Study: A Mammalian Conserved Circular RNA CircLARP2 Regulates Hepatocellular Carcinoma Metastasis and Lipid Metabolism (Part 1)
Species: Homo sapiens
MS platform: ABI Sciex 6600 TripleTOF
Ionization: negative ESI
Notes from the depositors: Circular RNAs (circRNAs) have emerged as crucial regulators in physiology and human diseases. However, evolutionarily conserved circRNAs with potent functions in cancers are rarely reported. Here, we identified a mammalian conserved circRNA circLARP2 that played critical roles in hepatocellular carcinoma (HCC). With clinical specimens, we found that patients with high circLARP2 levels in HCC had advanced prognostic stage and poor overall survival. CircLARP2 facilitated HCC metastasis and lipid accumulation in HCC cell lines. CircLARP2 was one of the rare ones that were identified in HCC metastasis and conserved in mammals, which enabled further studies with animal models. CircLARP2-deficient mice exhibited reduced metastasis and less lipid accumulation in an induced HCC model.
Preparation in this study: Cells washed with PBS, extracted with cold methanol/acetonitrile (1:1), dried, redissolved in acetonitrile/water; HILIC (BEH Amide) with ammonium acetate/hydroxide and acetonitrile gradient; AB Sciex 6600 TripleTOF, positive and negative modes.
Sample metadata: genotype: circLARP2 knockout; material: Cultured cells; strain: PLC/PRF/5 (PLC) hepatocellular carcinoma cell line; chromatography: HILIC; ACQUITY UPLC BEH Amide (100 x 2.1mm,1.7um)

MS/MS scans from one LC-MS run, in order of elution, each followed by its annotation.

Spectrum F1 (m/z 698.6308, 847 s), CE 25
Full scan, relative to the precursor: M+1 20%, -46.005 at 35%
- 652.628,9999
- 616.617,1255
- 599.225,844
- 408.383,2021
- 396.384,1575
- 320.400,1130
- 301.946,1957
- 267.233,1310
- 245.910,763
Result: The ion is C42H84NO6-. Estimated probability 1.00.
Peaks: 652.628 C41H82NO4-; 267.233 C17H31O2-

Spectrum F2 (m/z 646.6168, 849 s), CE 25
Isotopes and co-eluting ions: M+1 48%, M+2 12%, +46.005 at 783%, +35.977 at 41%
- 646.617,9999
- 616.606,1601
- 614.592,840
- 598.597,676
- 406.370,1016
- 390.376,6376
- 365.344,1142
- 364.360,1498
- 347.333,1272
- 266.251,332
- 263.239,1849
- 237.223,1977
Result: The ion is C42H80NO3-. Class: Sphingolipids. Estimated probability 1.00.
Peaks: 646.617 C42H80NO3- (precursor); 616.606 C41H78NO2-; 614.592 C41H76NO2-; 406.370 C26H48NO2-; 390.376 C26H48NO-; 365.344 C24H45O2-; 364.360 C24H46NO-; 347.333 C24H43O-; 266.251 C17H32NO-; 263.239 C18H31O-; 237.223 C16H29O-

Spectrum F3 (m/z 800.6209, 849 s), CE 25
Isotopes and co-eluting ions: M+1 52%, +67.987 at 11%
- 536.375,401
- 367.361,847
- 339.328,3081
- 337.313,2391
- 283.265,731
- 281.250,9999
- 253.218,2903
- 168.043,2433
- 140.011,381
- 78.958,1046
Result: Level 3: PE 18:1_22:0 | C45H88NO8P | [M-H]-.
Peaks: 536.375 C27H55NO7P-; 339.328 C22H43O2-; 337.313 C22H41O2-; 283.265 C18H35O2-; 281.250 C18H33O2-; 253.218 C16H29O2-; 168.043 C4H11NO4P-

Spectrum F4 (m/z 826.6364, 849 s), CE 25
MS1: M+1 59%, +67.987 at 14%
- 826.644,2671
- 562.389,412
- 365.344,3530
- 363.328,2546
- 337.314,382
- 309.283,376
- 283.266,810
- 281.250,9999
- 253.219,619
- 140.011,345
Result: Fragments are those of a phosphatidylethanolamine. Mass fits PE 18:1_24:1, C47H90NO8P, as [M-H]-.
Peaks: 826.644 C47H89NO8P- (precursor); 562.389 C29H57NO7P-; 365.344 C24H45O2-; 363.328 C24H43O2-; 283.266 C18H35O2-; 281.250 C18H33O2-

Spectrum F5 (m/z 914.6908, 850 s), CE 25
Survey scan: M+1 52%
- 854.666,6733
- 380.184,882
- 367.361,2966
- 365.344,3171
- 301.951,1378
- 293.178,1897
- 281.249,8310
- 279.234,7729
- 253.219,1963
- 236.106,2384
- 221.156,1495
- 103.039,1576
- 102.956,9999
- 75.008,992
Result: phosphatidylcholine; PC 42:2; C50H96NO8P; [M+HCOO]-.
Peaks: 854.666 C49H93NO8P-; 365.344 C24H45O2-; 281.249 C18H33O2-; 279.234 C18H31O2-; 253.219 C16H29O2-; 236.106 C9H19NO4P-; 221.156 C14H21O2-

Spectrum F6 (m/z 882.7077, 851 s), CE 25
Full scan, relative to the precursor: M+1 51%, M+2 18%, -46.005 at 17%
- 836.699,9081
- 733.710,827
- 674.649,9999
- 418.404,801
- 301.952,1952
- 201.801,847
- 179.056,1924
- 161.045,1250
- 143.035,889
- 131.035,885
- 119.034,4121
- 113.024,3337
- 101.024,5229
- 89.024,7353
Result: The ion is C51H96NO10-. Estimated probability 1.00.
Peaks: 836.699 C50H94NO8-; 733.710 C48H93O4-; 674.649 C44H84NO3-; 143.035 C6H7O4-; 131.035 C5H7O4-; 113.024 C5H5O3-

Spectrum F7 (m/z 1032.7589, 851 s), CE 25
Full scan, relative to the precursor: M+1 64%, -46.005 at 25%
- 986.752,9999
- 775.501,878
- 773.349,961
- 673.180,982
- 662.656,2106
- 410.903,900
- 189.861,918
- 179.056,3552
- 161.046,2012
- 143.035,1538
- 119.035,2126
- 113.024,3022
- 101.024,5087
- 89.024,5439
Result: The ion is C56H106NO15-. Estimated probability 0.98.
Peaks: 986.752 C55H104NO13-; 179.056 C6H11O6-; 161.046 C6H9O5-; 143.035 C6H7O4-; 119.035 C4H7O4-; 113.024 C5H5O3-

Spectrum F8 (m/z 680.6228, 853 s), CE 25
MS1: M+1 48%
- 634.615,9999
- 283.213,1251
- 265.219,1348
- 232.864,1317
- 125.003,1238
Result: The ion is C42H82NO5-. Estimated probability 0.95.
Peaks: 634.615 C41H80NO3-; 265.219 C17H29O2-

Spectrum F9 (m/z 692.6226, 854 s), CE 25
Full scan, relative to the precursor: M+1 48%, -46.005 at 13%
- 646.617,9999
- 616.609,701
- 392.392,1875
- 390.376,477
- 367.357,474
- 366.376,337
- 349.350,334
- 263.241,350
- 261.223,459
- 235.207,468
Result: The ion is C43H82NO5-. Estimated probability 1.00.
Peaks: 646.617 C42H80NO3-; 392.392 C26H50NO-; 390.376 C26H48NO-; 261.223 C18H29O-; 235.207 C16H27O-

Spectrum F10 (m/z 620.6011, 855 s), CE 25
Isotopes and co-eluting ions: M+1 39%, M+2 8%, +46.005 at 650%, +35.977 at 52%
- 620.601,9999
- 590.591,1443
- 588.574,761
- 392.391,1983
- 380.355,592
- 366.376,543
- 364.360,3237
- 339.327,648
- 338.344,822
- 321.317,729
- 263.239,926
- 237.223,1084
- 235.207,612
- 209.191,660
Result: [M-H]- of C40H79NO3. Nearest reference: Cer 40:1;O2; the fit is partial.
Peaks: 620.601 C40H78NO3- (precursor); 588.574 C39H74NO2-; 392.391 C26H50NO-; 380.355 C24H46NO2-; 364.360 C24H46NO-; 339.327 C22H43O2-; 338.344 C22H44NO-; 321.317 C22H41O-; 263.239 C18H31O-; 237.223 C16H29O-; 235.207 C16H27O-; 209.191 C14H25O-

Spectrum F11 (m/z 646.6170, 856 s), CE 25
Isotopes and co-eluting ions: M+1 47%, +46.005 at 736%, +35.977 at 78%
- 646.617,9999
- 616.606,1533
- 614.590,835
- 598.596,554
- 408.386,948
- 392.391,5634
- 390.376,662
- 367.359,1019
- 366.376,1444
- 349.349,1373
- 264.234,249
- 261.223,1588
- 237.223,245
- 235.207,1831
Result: The ion is C42H80NO3-. Estimated probability 1.00.
Peaks: 646.617 C42H80NO3- (precursor); 616.606 C41H78NO2-; 614.590 C41H76NO2-; 598.596 C41H76NO-; 408.386 C26H50NO2-; 392.391 C26H50NO-; 390.376 C26H48NO-; 367.359 C24H47O2-; 366.376 C24H48NO-; 349.349 C24H45O-; 264.234 C17H30NO-; 261.223 C18H29O-; 237.223 C16H29O-; 235.207 C16H27O-

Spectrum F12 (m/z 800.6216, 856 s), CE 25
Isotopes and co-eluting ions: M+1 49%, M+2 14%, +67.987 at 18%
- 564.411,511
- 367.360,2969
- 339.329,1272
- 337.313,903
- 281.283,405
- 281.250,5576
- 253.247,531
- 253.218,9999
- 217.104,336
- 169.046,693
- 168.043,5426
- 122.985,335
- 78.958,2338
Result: [M-H]- of PE 40:1, C45H88NO8P (rule-based lipid annotation).
Peaks: 367.360 C24H47O2-; 337.313 C22H41O2-; 281.250 C18H33O2-; 253.218 C16H29O2-; 168.043 C4H11NO4P-

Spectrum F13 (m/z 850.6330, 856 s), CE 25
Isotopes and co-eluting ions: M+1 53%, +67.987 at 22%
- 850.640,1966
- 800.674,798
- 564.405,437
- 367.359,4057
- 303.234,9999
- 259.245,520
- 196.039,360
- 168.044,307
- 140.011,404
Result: Fragments are those of a phosphatidylethanolamine. Mass fits PE 20:4_24:0, C49H90NO8P, as [M-H]-. Chain lengths come from the fragments; sn-positions and double-bond positions are open.
Peaks: 850.640 C49H89NO8P- (precursor); 564.405 C29H59NO7P-; 367.359 C24H47O2-; 303.234 C20H31O2-; 259.245 C19H31-

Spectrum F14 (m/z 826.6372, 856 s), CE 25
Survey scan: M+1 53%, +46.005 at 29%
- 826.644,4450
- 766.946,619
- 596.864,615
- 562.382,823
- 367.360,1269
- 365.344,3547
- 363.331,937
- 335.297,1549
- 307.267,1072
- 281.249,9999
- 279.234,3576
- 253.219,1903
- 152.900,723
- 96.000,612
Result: The ion is C47H89NO8P-. Estimated probability 1.00.
Peaks: 826.644 C47H89NO8P- (precursor); 367.360 C24H47O2-; 365.344 C24H45O2-; 335.297 C22H39O2-; 281.249 C18H33O2-; 279.234 C18H31O2-; 253.219 C16H29O2-

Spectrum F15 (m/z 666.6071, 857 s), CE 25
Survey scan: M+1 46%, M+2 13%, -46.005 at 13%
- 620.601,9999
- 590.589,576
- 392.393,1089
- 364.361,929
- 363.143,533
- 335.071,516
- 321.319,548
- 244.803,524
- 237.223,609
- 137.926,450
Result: The ion is C41H80NO5-. Estimated probability 1.00.
Peaks: 620.601 C40H78NO3-; 590.589 C39H76NO2-; 237.223 C16H29O-

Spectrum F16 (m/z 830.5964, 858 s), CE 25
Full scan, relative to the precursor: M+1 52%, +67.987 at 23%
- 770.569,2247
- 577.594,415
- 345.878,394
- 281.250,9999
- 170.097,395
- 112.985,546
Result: PC 18:1_18:1, C44H84NO8P, [M+HCOO]-; phosphatidylcholine by its class-specific fragments. Chain lengths come from the fragments; sn-positions and double-bond positions are open.
Peaks: 577.594 C39H77O2-; 281.250 C18H33O2-

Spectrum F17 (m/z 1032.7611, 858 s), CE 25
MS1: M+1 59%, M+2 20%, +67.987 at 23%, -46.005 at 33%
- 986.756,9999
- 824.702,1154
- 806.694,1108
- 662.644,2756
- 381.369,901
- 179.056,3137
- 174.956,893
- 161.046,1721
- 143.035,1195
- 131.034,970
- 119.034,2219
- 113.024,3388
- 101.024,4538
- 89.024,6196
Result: The ion is C56H106NO15-. Estimated probability 0.98.
Peaks: 986.756 C55H104NO13-; 824.702 C49H94NO8-; 179.056 C6H11O6-; 161.046 C6H9O5-; 143.035 C6H7O4-; 119.034 C4H7O4-; 101.024 C4H5O3-; 89.024 C3H5O3-

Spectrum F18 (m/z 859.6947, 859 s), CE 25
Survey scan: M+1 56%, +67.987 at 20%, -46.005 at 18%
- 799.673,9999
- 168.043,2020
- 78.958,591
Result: The ion is C48H96N2O8P-. Estimated probability 0.99.
Peaks: 799.673 C46H92N2O6P-; 168.043 C4H11NO4P-

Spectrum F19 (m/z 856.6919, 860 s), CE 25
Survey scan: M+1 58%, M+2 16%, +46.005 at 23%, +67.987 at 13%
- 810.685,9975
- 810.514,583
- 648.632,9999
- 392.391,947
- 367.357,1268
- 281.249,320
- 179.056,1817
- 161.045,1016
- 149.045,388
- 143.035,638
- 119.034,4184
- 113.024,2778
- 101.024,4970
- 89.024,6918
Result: The ion is C49H94NO10-. Estimated probability 0.99.
Peaks: 810.685 C48H92NO8-; 648.632 C42H82NO3-; 392.391 C26H50NO-; 179.056 C6H11O6-; 161.045 C6H9O5-; 143.035 C6H7O4-; 113.024 C5H5O3-

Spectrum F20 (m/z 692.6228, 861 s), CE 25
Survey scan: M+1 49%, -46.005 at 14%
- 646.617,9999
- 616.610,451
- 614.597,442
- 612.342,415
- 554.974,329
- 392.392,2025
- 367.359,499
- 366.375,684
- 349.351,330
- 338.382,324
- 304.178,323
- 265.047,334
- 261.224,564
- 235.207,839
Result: The ion is C43H82NO5-. Estimated probability 1.00.
Peaks: 646.617 C42H80NO3-; 392.392 C26H50NO-; 367.359 C24H47O2-; 366.375 C24H48NO-; 235.207 C16H27O-

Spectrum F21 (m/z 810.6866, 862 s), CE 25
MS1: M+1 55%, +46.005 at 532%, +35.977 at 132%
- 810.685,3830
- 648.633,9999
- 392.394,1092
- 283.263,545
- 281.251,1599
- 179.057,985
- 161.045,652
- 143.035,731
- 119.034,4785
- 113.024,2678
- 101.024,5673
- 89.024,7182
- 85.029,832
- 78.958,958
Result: [M-H]- of HexCer 42:1;O2, C48H93NO8. Estimated probability 0.93.
Peaks: 810.685 C48H92NO8- (precursor); 648.633 C42H82NO3-; 179.057 C6H11O6-; 143.035 C6H7O4-; 119.034 C4H7O4-; 113.024 C5H5O3-

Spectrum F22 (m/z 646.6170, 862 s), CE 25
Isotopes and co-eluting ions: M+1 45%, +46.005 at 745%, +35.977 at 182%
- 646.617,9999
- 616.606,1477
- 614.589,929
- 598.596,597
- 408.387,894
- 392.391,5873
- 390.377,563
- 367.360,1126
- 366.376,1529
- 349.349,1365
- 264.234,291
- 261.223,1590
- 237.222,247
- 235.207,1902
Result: The ion is C42H80NO3-. Estimated probability 1.00.
Peaks: 646.617 C42H80NO3- (precursor); 616.606 C41H78NO2-; 614.589 C41H76NO2-; 598.596 C41H76NO-; 408.387 C26H50NO2-; 392.391 C26H50NO-; 367.360 C24H47O2-; 366.376 C24H48NO-; 349.349 C24H45O-; 264.234 C17H30NO-; 261.223 C18H29O-; 237.222 C16H29O-; 235.207 C16H27O-

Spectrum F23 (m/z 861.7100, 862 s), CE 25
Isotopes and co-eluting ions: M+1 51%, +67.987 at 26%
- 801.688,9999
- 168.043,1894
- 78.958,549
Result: SM 42:0;O2, C47H97N2O6P, [M+HCOO]-; sphingomyelin by its class-specific fragments.
Peaks: 801.688 C46H94N2O6P-; 168.043 C4H11NO4P-

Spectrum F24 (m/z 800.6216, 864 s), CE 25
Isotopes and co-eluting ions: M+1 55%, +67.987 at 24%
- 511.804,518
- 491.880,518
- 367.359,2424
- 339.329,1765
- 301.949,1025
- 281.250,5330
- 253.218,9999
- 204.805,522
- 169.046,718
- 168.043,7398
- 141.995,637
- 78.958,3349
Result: Likely formula C45H88NO8P ([M-H]-, ion C45H87NO8P-). Estimated probability 0.95.
Peaks: 367.359 C24H47O2-; 281.250 C18H33O2-; 253.218 C16H29O2-; 168.043 C4H11NO4P-

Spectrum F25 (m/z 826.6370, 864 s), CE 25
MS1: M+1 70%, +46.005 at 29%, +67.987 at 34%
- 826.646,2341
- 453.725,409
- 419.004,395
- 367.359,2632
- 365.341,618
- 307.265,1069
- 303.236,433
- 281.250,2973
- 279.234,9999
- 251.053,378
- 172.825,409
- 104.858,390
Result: The ion is C47H89NO8P-. Estimated probability 0.99.
Peaks: 367.359 C24H47O2-; 307.265 C20H35O2-; 281.250 C18H33O2-; 279.234 C18H31O2-

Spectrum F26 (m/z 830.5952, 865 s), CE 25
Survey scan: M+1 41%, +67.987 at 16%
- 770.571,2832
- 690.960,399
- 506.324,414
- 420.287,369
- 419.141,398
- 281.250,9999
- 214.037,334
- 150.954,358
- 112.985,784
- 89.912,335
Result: PC 18:1_18:1, C44H84NO8P, [M+HCOO]-; phosphatidylcholine by its class-specific fragments.
Peaks: 770.571 C43H81NO8P-; 281.250 C18H33O2-

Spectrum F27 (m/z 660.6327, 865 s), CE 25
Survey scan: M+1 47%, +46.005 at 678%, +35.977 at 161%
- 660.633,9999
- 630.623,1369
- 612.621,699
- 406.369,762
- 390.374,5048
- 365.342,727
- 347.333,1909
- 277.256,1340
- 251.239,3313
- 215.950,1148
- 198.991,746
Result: The ion is C43H82NO3-. Estimated probability 0.99.
Peaks: 660.633 C43H82NO3- (precursor); 630.623 C42H80NO2-; 406.369 C26H48NO2-; 390.374 C26H48NO-; 347.333 C24H43O-; 251.239 C17H31O-

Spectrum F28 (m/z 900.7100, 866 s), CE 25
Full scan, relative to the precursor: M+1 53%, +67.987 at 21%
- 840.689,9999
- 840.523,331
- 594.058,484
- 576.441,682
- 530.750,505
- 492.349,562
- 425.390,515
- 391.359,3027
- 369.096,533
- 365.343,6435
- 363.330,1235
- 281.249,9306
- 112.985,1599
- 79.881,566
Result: [M+HCOO]- of PC O-42:2, C50H98NO7P. Estimated probability 0.96.
Peaks: 840.689 C49H95NO7P-; 576.441 C31H63NO6P-; 391.359 C26H47O2-; 365.343 C24H45O2-; 281.249 C18H33O2-

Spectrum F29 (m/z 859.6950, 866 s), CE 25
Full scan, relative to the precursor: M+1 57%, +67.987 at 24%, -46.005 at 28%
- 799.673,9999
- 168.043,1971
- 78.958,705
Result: Fragments are those of a sphingomyelin. Mass fits SM 42:1;O2, C47H95N2O6P, as [M+HCOO]-.
Peaks: 799.673 C46H92N2O6P-; 168.043 C4H11NO4P-

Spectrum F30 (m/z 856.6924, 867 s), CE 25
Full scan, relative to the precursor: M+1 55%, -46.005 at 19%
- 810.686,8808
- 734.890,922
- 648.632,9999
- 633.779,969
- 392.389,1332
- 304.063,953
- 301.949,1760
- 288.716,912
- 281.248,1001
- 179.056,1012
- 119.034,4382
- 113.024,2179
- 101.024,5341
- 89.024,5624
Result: The ion is C49H94NO10-. Estimated probability 0.99.
Peaks: 810.686 C48H92NO8-; 648.632 C42H82NO3-; 119.034 C4H7O4-; 113.024 C5H5O3-

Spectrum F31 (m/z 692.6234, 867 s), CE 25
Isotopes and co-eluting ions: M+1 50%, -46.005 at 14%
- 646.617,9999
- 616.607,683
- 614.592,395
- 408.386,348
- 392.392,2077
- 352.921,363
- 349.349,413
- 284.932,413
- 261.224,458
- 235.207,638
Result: The ion is C43H82NO5-. Estimated probability 1.00.
Peaks: 646.617 C42H80NO3-; 616.607 C41H78NO2-; 392.392 C26H50NO-; 349.349 C24H45O-; 261.224 C18H29O-; 235.207 C16H27O-

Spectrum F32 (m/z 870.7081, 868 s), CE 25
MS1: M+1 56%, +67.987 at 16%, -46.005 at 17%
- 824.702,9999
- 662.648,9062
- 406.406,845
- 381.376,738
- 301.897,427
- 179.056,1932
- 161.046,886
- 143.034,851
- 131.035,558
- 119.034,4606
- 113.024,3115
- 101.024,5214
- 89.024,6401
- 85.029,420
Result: The ion is C50H96NO10-. Estimated probability 0.99.
Peaks: 824.702 C49H94NO8-; 662.648 C43H84NO3-; 406.406 C27H52NO-; 381.376 C25H49O2-; 179.056 C6H11O6-; 161.046 C6H9O5-; 143.034 C6H7O4-; 131.035 C5H7O4-; 113.024 C5H5O3-; 85.029 C4H5O2-

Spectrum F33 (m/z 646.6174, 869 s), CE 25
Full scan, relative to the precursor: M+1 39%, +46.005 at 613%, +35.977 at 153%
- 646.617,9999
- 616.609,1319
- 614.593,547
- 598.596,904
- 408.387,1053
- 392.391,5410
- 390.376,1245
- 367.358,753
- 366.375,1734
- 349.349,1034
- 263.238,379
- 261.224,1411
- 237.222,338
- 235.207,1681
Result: The ion is C42H80NO3-. Estimated probability 1.00.
Peaks: 646.617 C42H80NO3- (precursor); 598.596 C41H76NO-; 408.387 C26H50NO2-; 392.391 C26H50NO-; 390.376 C26H48NO-; 367.358 C24H47O2-; 366.375 C24H48NO-; 349.349 C24H45O-; 263.238 C18H31O-; 261.224 C18H29O-; 237.222 C16H29O-; 235.207 C16H27O-
